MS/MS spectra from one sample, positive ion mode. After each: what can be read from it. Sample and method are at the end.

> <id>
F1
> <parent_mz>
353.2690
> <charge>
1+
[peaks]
- 243.2109 | 100 C18H27+
- 261.2215 | 93 C18H29O+
- 121.1015 | 73 C9H13+
- 95.0862 | 73 C7H11+
- 81.0706 | 68 C6H9+
- 93.0705 | 62 C7H9+
- 353.2672 | 50 C21H37O4+ (precursor)
- 135.1169 | 49 C10H15+
- 163.1488 | 45 C12H19+
- 107.0857 | 43 C8H11+
END
C21H36O4, [M+H]+: MG 18:3 or an isomer (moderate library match). Compound class: monoacylglycerol. Observed at 430 s.

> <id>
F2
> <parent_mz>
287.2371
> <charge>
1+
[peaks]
- 287.2368 | 100 C20H31O+ (precursor)
- 269.2265 | 72 C20H29+
- 105.0702 | 28 C8H9+
- 131.0855 | 22 C10H11+
- 203.1792 | 20
- 157.1020 | 14 C12H13+
- 117.0708 | 14 C9H9+
- 171.1179 | 14 C13H15+
- 243.2120 | 14 C18H27+
- 119.0863 | 11 C9H11+
END
The ion is C20H31O+. Observed at 506 s.

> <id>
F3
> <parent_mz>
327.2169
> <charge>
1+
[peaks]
- 99.0810 | 100 C6H11O+
- 87.0447 | 90 C4H7O2+
- 131.0858 | 54 C10H11+
- 147.1166 | 49 C11H15+
- 141.0546 | 46 C7H9O3+
- 81.0705 | 46 C6H9+
- 291.1967 | 44 C18H27O3+
- 115.0394 | 38 C5H7O3+
- 119.0857 | 38 C9H11+
- 195.1007 | 34
END
Best ion formula, uncertain: C18H31O5+. Observed at 346 s.

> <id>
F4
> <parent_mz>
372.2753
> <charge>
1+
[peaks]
- 372.2748 | 100 C20H38NO5+ (precursor)
- 85.0291 | 85 C4H5O2+
- 95.0861 | 39 C7H11+
- 81.0706 | 37 C6H9+
- 151.1484 | 24 C11H19+
- 109.1017 | 15 C8H13+
- 175.1485 | 12 C13H19+
- 193.1587 | 10 C13H21O+
- 295.1919 | 6 C17H27O4+
- 144.1024 | 5 C7H14NO2+
END
CAR 13:1;O, C20H37NO5, [M+H]+; acylcarnitine by its class-specific fragments. Only the carbons, unsaturation and extra oxygens of the chain are known. Observed at 221 s.

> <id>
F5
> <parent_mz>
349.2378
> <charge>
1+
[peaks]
- 215.1795 | 100 C16H23+
- 257.1901 | 79 C18H25O+
- 239.1795 | 60 C18H23+
- 173.1326 | 43 C13H17+
- 229.1953 | 39 C17H25+
- 131.0858 | 35 C10H11+
- 349.2379 | 33 C21H33O4+ (precursor)
- 159.1169 | 32 C12H15+
- 133.1012 | 31 C10H13+
- 145.1015 | 27 C11H13+
END
The ion is C21H33O4+. Observed at 315 s.

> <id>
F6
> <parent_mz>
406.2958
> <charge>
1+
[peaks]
- 388.2849 | 100 C24H38NO3+
- 406.2951 | 36 C24H40NO4+ (precursor)
- 376.2840 | 29
- 262.2531 | 13 C18H32N+
- 208.0973 | 11 C11H14NO3+
- 156.0659 | 11 C7H10NO3+
- 81.0706 | 11 C6H9+
- 79.0549 | 9 C6H7+
- 94.0658 | 9 C6H8N+
- 95.0862 | 8 C7H11+
END
The ion is C24H40NO4+. Observed at 358 s.

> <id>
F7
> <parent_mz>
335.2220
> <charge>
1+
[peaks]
- 81.0706 | 100 C6H9+
- 177.0912 | 47 C11H13O2+
- 91.0549 | 38 C7H7+
- 271.2057 | 37
- 299.2010 | 31 C20H27O2+
- 317.2118 | 24 C20H29O3+
- 231.1383 | 23 C15H19O2+
- 131.0856 | 22 C10H11+
- 95.0861 | 21 C7H11+
- 119.0860 | 20 C9H11+
END
Ion C20H31O4+, likely [M+H]+ of C20H30O4; structure open. Observed at 382 s.
Candidates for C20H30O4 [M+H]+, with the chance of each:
  CC1C2=CC(=O)OC2(O)CC2C1CCC1C(C)(C)CCC(O)C21C: 0.06
  CC(C)=CCCC(C)C1C(O)CC(C)=CCC=C2C(=O)OC(O)C21: 0.06
  CC(C)=CCCC(C)=CCCC(=CCCC1=CC(=O)OC1O)CO: 0.04
  CC(C)=CCCC(C)=CCCC(C)=CCCC(=CC(=O)O)C(=O)O: 0.04
  other: 0.80

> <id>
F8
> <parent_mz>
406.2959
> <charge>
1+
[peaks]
- 388.2852 | 100 C24H38NO3+
- 406.2956 | 72 C24H40NO4+ (precursor)
- 376.2843 | 63
- 81.0705 | 24 C6H9+
- 262.2517 | 23
- 156.0655 | 22 C7H10NO3+
- 93.0701 | 18 C7H9+
- 95.0861 | 15 C7H11+
- 121.1014 | 15 C9H13+
- 196.0977 | 15 C10H14NO3+
END
The ion is C24H40NO4+. Observed at 382 s.

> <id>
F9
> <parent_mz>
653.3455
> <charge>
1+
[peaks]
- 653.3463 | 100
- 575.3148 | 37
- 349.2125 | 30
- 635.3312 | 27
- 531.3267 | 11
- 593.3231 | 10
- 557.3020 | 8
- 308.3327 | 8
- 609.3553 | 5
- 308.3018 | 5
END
Unassigned. Observed at 506 s.

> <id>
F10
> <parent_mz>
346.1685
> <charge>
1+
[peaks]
- 126.0222 | 100 C2H8NO3S+
- 161.1326 | 53 C12H17+
- 119.0858 | 30 C9H11+
- 91.0549 | 21 C7H7+
- 105.0704 | 18 C8H9+
- 133.1014 | 17 C10H13+
- 203.1433 | 15 C14H19O+
- 93.0705 | 15 C7H9+
- 175.1485 | 13 C13H19+
- 95.0861 | 12 C7H11+
END
Best ion formula, uncertain: C16H28NO5S+. Observed at 327 s.

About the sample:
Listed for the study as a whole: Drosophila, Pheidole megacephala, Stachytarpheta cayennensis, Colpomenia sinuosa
Mass spectrometer: Q Exactive
Latitude and longitude as deposited: 21.64 N, 158.07 W
Material: insect
Method: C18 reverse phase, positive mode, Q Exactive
Extract: methanol-water (4:1)
Dataset: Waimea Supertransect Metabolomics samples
